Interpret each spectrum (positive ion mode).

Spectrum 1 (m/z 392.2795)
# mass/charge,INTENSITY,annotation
357.2427,1.000,C23H33O3+ (loss of H2O + NH3)
339.2320,0.291,C23H31O2+ (loss of 2 H2O + NH3)
321.2220,0.073,C23H29O+ (loss of H9NO3)
311.2372,0.577,C22H31O+ (loss of CH7NO3)
293.2271,0.083,C22H29+ (loss of CH9NO4)
267.1747,0.105,
255.1739,0.031,
249.1643,0.036,
239.1796,0.307,
229.1589,0.065,C16H21O+ (loss of C7H17NO3)
215.1263,0.047,
211.1483,0.065,C16H19+ (loss of C7H19NO4)
203.1433,0.077,C14H19O+ (loss of C9H19NO3)
197.1324,0.049,C15H17+ (loss of C8H21NO4)
183.1168,0.142,C14H15+
169.1012,0.038,
161.0811,0.031,
157.1014,0.090,C12H13+
155.0855,0.036,
150.0268,0.065,
149.0234,0.139,C8H5O3+
145.1013,0.037,
131.0855,0.043,C10H11+
115.0754,0.040,
109.1012,0.049,C8H13+
95.0855,0.058,C7H11+
Call: Likely formula C23H34O4 ([M+NH4]+, ion C23H38NO4+). Retention 9.5 min.

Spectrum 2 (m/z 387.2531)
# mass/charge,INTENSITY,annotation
387.2544,1.000,precursor
369.2435,0.060,C24H33O3+ (loss of H2O)
341.2486,0.146,C23H33O2+ (loss of CH2O2)
323.2364,0.055,C23H31O+ (loss of CH2O2 + H2O)
295.1548,0.045,
281.1383,0.052,
263.1283,0.105,C15H19O4+ (loss of C9H16)
249.1125,0.482,C14H17O4+ (loss of C10H18)
235.1326,0.073,C14H19O3+ (loss of C10H16O)
221.1174,0.245,C13H17O3+ (loss of C11H18O)
217.0864,0.160,C13H13O3+ (loss of C11H22O)
207.1376,0.046,C13H19O2+ (loss of C11H16O2)
203.1065,0.055,C13H15O2+ (loss of C11H20O2)
193.1223,0.051,C12H17O2+ (loss of C12H18O2)
189.0912,0.232,C12H13O2+ (loss of C12H22O2)
175.0755,0.037,C11H11O2+
161.0964,0.136,C11H13O+
145.1015,0.040,C11H13+
133.1013,0.108,C10H13+
125.0962,0.082,C8H13O+
121.1014,0.043,C9H13+
119.0858,0.050,C9H11+
109.1017,0.049,C8H13+
107.0856,0.048,C8H11+
98.9841,0.039,
95.0856,0.062,C7H11+
93.0700,0.051,C7H9+
81.0701,0.058,C6H9+
Call: The ion is C24H35O4+. Retention 9.8 min.

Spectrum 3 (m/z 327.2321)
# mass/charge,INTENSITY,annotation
327.2324,1.000,precursor
309.1856,0.065,
285.1847,0.052,C19H25O2+ (loss of C3H6)
281.2264,0.045,C21H29+ (loss of CH2O2)
199.1483,0.085,C15H19+ (loss of C7H12O2)
185.1325,0.030,
173.1326,0.159,C13H17+ (loss of C9H14O2)
159.1170,0.792,C12H15+ (loss of C10H16O2)
157.1012,0.045,C12H13+ (loss of C10H18O2)
149.1327,0.033,C11H17+ (loss of C11H14O2)
147.1168,0.024,
145.1012,0.072,C11H13+ (loss of C11H18O2)
135.1168,0.045,C10H15+ (loss of C12H16O2)
133.1013,0.286,C10H13+ (loss of C12H18O2)
131.0856,0.072,C10H11+ (loss of C12H20O2)
123.1168,0.025,
121.1013,0.029,
119.0857,0.030,
117.0699,0.103,C9H9+
109.1013,0.068,C8H13+
107.0856,0.050,C8H11+
105.0700,0.025,
102.0550,0.035,
98.9842,0.050,
95.0856,0.062,C7H11+
93.0699,0.043,C7H9+
91.0542,0.025,
81.0700,0.049,C6H9+
Call: Likely formula C22H30O2 ([M+H]+, ion C22H31O2+). Likely class: Prenol lipids. Retention 9.9 min.
Ranked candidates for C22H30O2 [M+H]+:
0.32 CC(C)c1ccc2c(c1)CCC1C(C)(C=CC(=O)O)CCCC21C
0.17 C=Cc1cc2c(cc1C(C)C)CCC1C(C)(C(=O)O)CCCC21C
0.51 not listed

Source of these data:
Source given for the study: environmental samples
Instrument: Q Exactive
Study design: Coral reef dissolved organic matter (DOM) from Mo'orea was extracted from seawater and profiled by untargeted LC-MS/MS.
Material: seawater DOM (PPL extract)
Setting: coral reef, Mo'orea
Method: Q Exactive LC-MS/MS, PPL extract
Project: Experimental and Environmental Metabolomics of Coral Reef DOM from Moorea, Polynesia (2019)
